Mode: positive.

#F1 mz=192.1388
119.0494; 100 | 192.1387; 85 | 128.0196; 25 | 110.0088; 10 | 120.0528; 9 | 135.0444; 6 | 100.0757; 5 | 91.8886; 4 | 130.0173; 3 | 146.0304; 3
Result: Composition C12H18NO+; not identified further. Class: Benzene and substituted derivatives. tR 4.0 min.
Fragment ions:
192.1387 precursor
119.0494 C8H7O+
100.0757 C5H10NO+

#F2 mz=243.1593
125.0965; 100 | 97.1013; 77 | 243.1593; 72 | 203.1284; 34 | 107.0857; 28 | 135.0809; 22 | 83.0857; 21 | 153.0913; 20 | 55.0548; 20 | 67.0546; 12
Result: Composition C13H23O4+; not identified further. tR 4.0 min.
Fragment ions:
243.1593 precursor
203.1284 C10H19O4+
153.0913 C9H13O2+
125.0965 C8H13O+
107.0857 C8H11+
97.1013 C7H13+
83.0857 C6H11+
67.0546 C5H7+
55.0548 C4H7+

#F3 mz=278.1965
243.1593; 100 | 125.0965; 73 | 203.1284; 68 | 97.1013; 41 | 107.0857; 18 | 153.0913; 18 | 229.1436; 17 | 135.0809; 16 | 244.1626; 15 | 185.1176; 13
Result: C13H28NO5+; most likely C13H24O5 as [M+NH4]+. No structure assigned. tR 4.0 min.
Structure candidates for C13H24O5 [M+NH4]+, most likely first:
9-O-(3-hydroxypropyl) 1-O-methyl nonanedioate, COC(=O)CCCCCCCC(=O)OCCCO (in silico), p=0.15
9-(4-hydroxybutoxy)-9-oxononanoic acid, O=C(O)CCCCCCCC(=O)OCCCCO, p=0.04
something else, p=0.81
Fragment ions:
243.1593 C13H23O4+
229.1436 C12H21O4+
203.1284 C10H19O4+
185.1176 C10H17O3+
135.0809 C9H11O+
125.0965 C8H13O+
107.0857 C8H11+
97.1013 C7H13+

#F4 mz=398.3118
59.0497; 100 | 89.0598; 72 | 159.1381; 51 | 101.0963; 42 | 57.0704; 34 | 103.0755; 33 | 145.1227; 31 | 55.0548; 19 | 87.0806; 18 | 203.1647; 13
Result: C19H44NO7+; most likely C19H40O7 as [M+NH4]+. No structure assigned. Class: Organooxygen compounds. tR 4.0 min.
Structure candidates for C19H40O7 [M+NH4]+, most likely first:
CCCCOCCOCCOCCOCCOCCOCCOCCC, p=0.11
something else, p=0.89
Fragment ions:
203.1647 C11H23O3+
159.1381 C9H19O2+
145.1227 C8H17O2+
103.0755 C5H11O2+
101.0963 C6H13O+
89.0598 C4H9O2+
87.0806 C5H11O+
59.0497 C3H7O+
57.0704 C4H9+
55.0548 C4H7+

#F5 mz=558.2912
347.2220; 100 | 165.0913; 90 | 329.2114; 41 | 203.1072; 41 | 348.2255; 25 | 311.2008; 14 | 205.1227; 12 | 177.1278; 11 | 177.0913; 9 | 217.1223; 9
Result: C27H44NO11+; most likely C27H40O11 as [M+NH4]+. No structure assigned. tR 4.0 min.
Fragment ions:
347.2220 C21H31O4+
329.2114 C21H29O3+
217.1223 C14H17O2+
205.1227 C13H17O2+
203.1072 C13H15O2+
177.1278 C12H17O+
177.0913 C11H13O2+
165.0913 C10H13O2+

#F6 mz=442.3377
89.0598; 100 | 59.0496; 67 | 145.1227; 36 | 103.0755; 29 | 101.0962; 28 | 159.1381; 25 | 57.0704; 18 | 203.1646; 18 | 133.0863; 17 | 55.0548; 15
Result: C21H48NO8+; most likely C21H44O8 as [M+NH4]+. No structure assigned. Class: Organooxygen compounds. tR 4.0 min.
Structure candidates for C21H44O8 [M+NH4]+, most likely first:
CCCCOCCOCCOCCOCCOCCOCCOCCOCCC (in silico), p=0.07
CCCCOCCOCCOCCOCCOCCOCCOCCOC(C)C, p=0.05
something else, p=0.88
Fragment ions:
203.1646 C11H23O3+
159.1381 C9H19O2+
145.1227 C8H17O2+
133.0863 C6H13O3+
103.0755 C5H11O2+
101.0962 C6H13O+
89.0598 C4H9O2+
59.0496 C3H7O+
57.0704 C4H9+
55.0548 C4H7+

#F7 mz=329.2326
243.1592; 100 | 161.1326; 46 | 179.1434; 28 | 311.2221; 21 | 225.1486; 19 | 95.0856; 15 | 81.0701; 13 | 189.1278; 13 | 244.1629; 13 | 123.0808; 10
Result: Best ion formula, uncertain: C18H33O5+. tR 4.0 min.
Fragment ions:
311.2221 C18H31O4+
243.1592 C13H23O4+
225.1486 C13H21O3+
179.1434 C12H19O+
161.1326 C12H17+
123.0808 C8H11O+
95.0856 C7H11+
81.0701 C6H9+

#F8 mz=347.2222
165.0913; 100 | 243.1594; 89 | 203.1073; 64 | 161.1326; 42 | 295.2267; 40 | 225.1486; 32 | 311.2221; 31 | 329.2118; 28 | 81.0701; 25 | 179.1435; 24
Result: Composition C21H31O4+; not identified further. tR 4.0 min.
Fragment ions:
329.2118 C21H29O3+
243.1594 C13H23O4+
225.1486 C13H21O3+
203.1073 C13H15O2+
179.1435 C12H19O+
165.0913 C10H13O2+
161.1326 C12H17+
81.0701 C6H9+

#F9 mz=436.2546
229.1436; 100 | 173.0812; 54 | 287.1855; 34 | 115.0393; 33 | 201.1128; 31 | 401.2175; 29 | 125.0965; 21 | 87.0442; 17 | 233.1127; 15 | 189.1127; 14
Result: C20H38NO9+; most likely C20H34O9 as [M+NH4]+. No structure assigned. tR 4.1 min.
Structure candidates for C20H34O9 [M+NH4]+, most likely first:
O=C(O)CCCCCCCC(=O)OCCCOCCCOC(=O)CCCC(=O)O (in silico), p=0.09
CC(COCC(C)OC(=O)CCCC(=O)O)OC(=O)CCCCCCCC(=O)O (in silico), p=0.03
something else, p=0.88
Fragment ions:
401.2175 C20H33O8+
287.1855 C15H27O5+
229.1436 C12H21O4+
201.1128 C10H17O4+
189.1127 C9H17O4+
173.0812 C8H13O4+
125.0965 C8H13O+
115.0393 C5H7O3+
87.0442 C4H7O2+

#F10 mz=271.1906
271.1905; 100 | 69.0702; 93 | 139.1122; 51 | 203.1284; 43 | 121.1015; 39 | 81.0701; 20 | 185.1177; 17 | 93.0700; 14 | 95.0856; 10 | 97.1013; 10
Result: Composition C15H27O4+; not identified further. tR 4.1 min.
Fragment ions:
271.1905 precursor
203.1284 C10H19O4+
185.1177 C10H17O3+
139.1122 C9H15O+
121.1015 C9H13+
97.1013 C7H13+
95.0856 C7H11+
93.0700 C7H9+
81.0701 C6H9+
69.0702 C5H9+

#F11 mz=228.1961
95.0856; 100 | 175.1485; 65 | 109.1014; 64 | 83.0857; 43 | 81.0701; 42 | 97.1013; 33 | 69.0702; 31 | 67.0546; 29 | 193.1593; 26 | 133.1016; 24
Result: Composition C13H26NO2+; not identified further. tR 4.2 min.
Fragment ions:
193.1593 C13H21O+
175.1485 C13H19+
133.1016 C10H13+
109.1014 C8H13+
97.1013 C7H13+
95.0856 C7H11+
83.0857 C6H11+
81.0701 C6H9+
69.0702 C5H9+
67.0546 C5H7+

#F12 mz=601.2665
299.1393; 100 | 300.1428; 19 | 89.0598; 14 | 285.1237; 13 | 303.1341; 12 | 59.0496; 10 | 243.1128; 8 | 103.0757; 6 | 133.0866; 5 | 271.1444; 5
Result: Composition C33H37N4O7+; not identified further. Class: Tetrapyrroles and derivatives. tR 4.2 min.
Fragment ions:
303.1341 C16H19N2O4+
299.1393 C17H19N2O3+
285.1237 C16H17N2O3+
271.1444 C16H19N2O2+
243.1128 C14H15N2O2+
103.0757 C5H11O2+
59.0496 C3H7O+

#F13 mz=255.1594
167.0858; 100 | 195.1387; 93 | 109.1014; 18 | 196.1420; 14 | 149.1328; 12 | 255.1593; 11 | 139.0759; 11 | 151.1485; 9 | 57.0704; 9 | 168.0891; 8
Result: Composition C14H23O4+; not identified further. tR 4.2 min.
Fragment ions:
255.1593 precursor
195.1387 C12H19O2+
167.0858 C13H11+
151.1485 C11H19+
149.1328 C11H17+
139.0759 C8H11O2+
109.1014 C8H13+
57.0704 C4H9+

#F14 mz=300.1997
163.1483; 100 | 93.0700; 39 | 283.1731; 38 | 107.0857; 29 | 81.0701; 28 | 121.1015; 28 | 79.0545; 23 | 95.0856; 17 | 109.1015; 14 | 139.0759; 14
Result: Composition C16H30NO2S+; not identified further. tR 4.2 min.
Fragment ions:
283.1731 C16H27O2S+
163.1483 C12H19+
139.0759 C8H11O2+
121.1015 C9H13+
109.1015 C8H13+
107.0857 C8H11+
95.0856 C7H11+
93.0700 C7H9+
81.0701 C6H9+
79.0545 C6H7+

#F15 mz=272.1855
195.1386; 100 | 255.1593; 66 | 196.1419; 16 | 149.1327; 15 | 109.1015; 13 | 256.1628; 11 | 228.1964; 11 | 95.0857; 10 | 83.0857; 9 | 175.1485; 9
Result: Composition C14H26NO4+; not identified further. tR 4.2 min.
Fragment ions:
255.1593 C14H23O4+
228.1964 C13H26NO2+
195.1386 C12H19O2+
175.1485 C13H19+
149.1327 C11H17+
109.1015 C8H13+
95.0857 C7H11+
83.0857 C6H11+

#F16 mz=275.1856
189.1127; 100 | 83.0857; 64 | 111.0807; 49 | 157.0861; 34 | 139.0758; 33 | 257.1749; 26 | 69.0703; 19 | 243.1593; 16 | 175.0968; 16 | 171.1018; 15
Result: C14H27O5+; most likely C14H26O5 as [M+H]+. No structure assigned. tR 4.2 min.
Structure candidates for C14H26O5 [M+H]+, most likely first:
neopentyl glycol azelate, CC(C)(CO)COC(=O)CCCCCCCC(=O)O, p=0.08
COC(=O)CCCCCCC(=O)OCC(C)(C)CO (in silico), p=0.05
something else, p=0.87
Fragment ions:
257.1749 C14H25O4+
243.1593 C13H23O4+
189.1127 C9H17O4+
175.0968 C8H15O4+
171.1018 C9H15O3+
157.0861 C8H13O3+
139.0758 C8H11O2+
111.0807 C7H11O+
83.0857 C6H11+
69.0703 C5H9+

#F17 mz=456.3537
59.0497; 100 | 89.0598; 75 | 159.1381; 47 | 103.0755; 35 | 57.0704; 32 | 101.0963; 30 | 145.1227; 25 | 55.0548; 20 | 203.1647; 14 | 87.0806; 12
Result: C22H50NO8+; most likely C22H46O8 as [M+NH4]+. No structure assigned. Class: Organooxygen compounds. tR 4.3 min.
Fragment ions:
203.1647 C11H23O3+
159.1381 C9H19O2+
145.1227 C8H17O2+
103.0755 C5H11O2+
101.0963 C6H13O+
89.0598 C4H9O2+
87.0806 C5H11O+
59.0497 C3H7O+
57.0704 C4H9+
55.0548 C4H7+

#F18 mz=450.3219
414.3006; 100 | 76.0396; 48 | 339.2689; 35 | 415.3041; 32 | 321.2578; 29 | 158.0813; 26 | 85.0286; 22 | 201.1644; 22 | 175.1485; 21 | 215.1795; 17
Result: Level 3: C26H43NO5 | [M+H]+ | Glycoursodeoxycholic acid or isomer | CC12CCC(O)CC1CC(O)C1C2CCC2(C)C(C(C)CCC(=O)NCC(=O)O)CCC12 Ambiguous: glycodeoxycholic acid (CC(CCC(=O)NCC(=O)O)C1CCC2C3CCC4CC(O)CCC4(C)C3CC(O)C12C) fits too. tR 4.3 min.
Fragment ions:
414.3006 C26H40NO3+
339.2689 C24H35O+
321.2578 C24H33+
215.1795 C16H23+
201.1644 C15H21+
175.1485 C13H19+
158.0813 C7H12NO3+
76.0396 C2H6NO2+

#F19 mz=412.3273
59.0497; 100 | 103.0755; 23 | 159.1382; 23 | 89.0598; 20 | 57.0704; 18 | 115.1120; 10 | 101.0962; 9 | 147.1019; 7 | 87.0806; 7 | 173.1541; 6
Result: C20H46NO7+; most likely C20H42O7 as [M+NH4]+. No structure assigned. Class: Organooxygen compounds. tR 4.3 min.
Fragment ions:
173.1541 C10H21O2+
159.1382 C9H19O2+
147.1019 C7H15O3+
115.1120 C7H15O+
103.0755 C5H11O2+
101.0962 C6H13O+
89.0598 C4H9O2+
87.0806 C5H11O+
59.0497 C3H7O+
57.0704 C4H9+

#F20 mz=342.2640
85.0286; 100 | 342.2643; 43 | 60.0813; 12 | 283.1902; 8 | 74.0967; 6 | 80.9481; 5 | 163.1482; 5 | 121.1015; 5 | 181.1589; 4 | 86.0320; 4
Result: Fragments are those of a acylcarnitine. Mass fits CAR 12:1, C19H35NO4, as [M+H]+. tR 4.3 min.
Fragment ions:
342.2643 precursor
283.1902 C16H27O4+
163.1482 C12H19+
121.1015 C9H13+
85.0286 C4H5O2+
74.0967 C4H12N+
60.0813 C3H10N+

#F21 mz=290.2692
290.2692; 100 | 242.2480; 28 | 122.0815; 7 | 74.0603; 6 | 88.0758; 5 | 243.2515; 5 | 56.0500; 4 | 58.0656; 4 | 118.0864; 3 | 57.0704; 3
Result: C16H36NO3+; most likely C16H35NO3 as [M+H]+. No structure assigned. Class: Organonitrogen compounds. tR 4.4 min.
Structure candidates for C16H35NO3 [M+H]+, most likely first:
N,N-bis(2-hydroxyethyl)dodecan-1-amine oxide, CCCCCCCCCCCC[N+]([O-])(CCO)CCO, p=0.49
something else, p=0.51
Fragment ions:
290.2692 precursor
242.2480 C15H32NO+
122.0815 C4H12NO3+
118.0864 C5H12NO2+
88.0758 C4H10NO+
74.0603 C3H8NO+
58.0656 C3H8N+
57.0704 C4H9+
56.0500 C3H6N+

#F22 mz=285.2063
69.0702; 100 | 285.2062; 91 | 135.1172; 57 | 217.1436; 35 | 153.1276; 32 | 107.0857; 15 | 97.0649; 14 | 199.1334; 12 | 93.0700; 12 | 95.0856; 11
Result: Composition C16H29O4+; not identified further. tR 4.4 min.
Fragment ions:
285.2062 precursor
217.1436 C11H21O4+
199.1334 C11H19O3+
153.1276 C10H17O+
135.1172 C10H15+
107.0857 C8H11+
97.0649 C6H9O+
95.0856 C7H11+
93.0700 C7H9+
69.0702 C5H9+

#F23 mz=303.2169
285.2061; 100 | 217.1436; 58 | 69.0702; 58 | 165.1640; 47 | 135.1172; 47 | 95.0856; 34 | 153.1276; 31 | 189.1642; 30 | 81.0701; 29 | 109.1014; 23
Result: C16H31O5+; most likely C16H30O5 as [M+H]+. No structure assigned. tR 4.4 min.
Structure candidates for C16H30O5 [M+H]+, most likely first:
CC(C)(CO)COC(=O)CCCCCCCCCC(=O)O (in silico), p=0.07
Ochracine E, C=C(CCC(O)COC(C)=O)C(C)(C)CCC(O)C(C)O, p=0.07
something else, p=0.86
Fragment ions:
285.2061 C16H29O4+
217.1436 C11H21O4+
189.1642 C14H21+
165.1640 C12H21+
153.1276 C10H17O+
135.1172 C10H15+
109.1014 C8H13+
95.0856 C7H11+
81.0701 C6H9+
69.0702 C5H9+

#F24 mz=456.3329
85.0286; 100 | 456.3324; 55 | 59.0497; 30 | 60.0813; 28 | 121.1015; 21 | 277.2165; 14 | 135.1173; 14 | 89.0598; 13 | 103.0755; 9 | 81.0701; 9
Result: Level 3: CAR 18:2;O2 | C25H45NO6 | [M+H]+. tR 4.5 min.
Fragment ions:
456.3324 precursor
277.2165 C18H29O2+
135.1173 C10H15+
121.1015 C9H13+
103.0755 C5H11O2+
85.0286 C4H5O2+
81.0701 C6H9+
60.0813 C3H10N+
59.0497 C3H7O+

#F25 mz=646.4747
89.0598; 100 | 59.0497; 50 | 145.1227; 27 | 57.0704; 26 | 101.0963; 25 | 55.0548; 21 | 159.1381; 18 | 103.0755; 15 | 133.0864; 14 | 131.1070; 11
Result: C31H68NO12+; most likely C31H64O12 as [M+NH4]+. No structure assigned. Class: Organooxygen compounds. tR 4.5 min.
Fragment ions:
159.1381 C9H19O2+
145.1227 C8H17O2+
133.0864 C6H13O3+
131.1070 C7H15O2+
103.0755 C5H11O2+
101.0963 C6H13O+
89.0598 C4H9O2+
59.0497 C3H7O+
57.0704 C4H9+
55.0548 C4H7+

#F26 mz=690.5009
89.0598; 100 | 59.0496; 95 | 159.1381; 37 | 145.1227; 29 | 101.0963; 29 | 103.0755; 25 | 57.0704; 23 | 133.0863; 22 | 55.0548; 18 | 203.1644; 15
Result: C33H72NO13+; most likely C33H68O13 as [M+NH4]+. No structure assigned. tR 4.5 min.
Fragment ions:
203.1644 C11H23O3+
159.1381 C9H19O2+
145.1227 C8H17O2+
133.0863 C6H13O3+
103.0755 C5H11O2+
101.0963 C6H13O+
89.0598 C4H9O2+
59.0496 C3H7O+
57.0704 C4H9+
55.0548 C4H7+

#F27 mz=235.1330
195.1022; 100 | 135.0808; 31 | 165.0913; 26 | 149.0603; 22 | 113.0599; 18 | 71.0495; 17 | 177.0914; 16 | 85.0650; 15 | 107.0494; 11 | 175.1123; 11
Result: C14H19O3+; most likely C14H18O3 as [M+H]+. No structure assigned. tR 4.5 min.
Fragment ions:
195.1022 C11H15O3+
177.0914 C11H13O2+
175.1123 C12H15O+
165.0913 C10H13O2+
149.0603 C9H9O2+
135.0808 C9H11O+
113.0599 C6H9O2+
107.0494 C7H7O+
85.0650 C5H9O+
71.0495 C4H7O+

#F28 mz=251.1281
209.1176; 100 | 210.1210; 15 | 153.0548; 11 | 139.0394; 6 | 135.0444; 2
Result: Composition C14H19O4+; not identified further. tR 4.5 min.
Structure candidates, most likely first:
CCCCCc1oc(CCC(=O)O)c(C(=O)O)c1C as [M+H-H2O]+, p=0.12
(7-methoxy-2,2-dimethyl-3,4-dihydrochromen-6-yl) acetate, COc1cc2c(cc1OC(C)=O)CCC(C)(C)O2 as [M+H]+, p=0.10
something else, p=0.78
Fragment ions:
209.1176 C12H17O3+
153.0548 C8H9O3+
139.0394 C7H7O3+

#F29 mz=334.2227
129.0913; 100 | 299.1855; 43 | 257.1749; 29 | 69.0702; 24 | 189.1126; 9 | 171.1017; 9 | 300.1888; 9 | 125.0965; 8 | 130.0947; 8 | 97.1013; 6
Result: C16H32NO6+; most likely C16H28O6 as [M+NH4]+. No structure assigned. tR 4.5 min.
Structure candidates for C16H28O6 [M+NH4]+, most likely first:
CC(=O)OCC(C)(C)COC(=O)CCCCCCCC(=O)O (in silico), p=0.20
something else, p=0.80
Fragment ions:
299.1855 C16H27O5+
257.1749 C14H25O4+
189.1126 C9H17O4+
171.1017 C9H15O3+
129.0913 C7H13O2+
125.0965 C8H13O+
97.1013 C7H13+
69.0702 C5H9+

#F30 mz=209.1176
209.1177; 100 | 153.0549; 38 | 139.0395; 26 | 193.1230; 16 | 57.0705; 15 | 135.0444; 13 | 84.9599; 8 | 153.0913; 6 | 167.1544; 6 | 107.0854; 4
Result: Composition C12H17O3+; not identified further. tR 4.5 min.
Fragment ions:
209.1177 precursor
153.0913 C9H13O2+
153.0549 C8H9O3+
139.0395 C7H7O3+
135.0444 C8H7O2+
107.0854 C8H11+
57.0705 C4H9+

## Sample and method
Organism or sample type: Homo sapiens
Mass spectrometer: Q Exactive
Study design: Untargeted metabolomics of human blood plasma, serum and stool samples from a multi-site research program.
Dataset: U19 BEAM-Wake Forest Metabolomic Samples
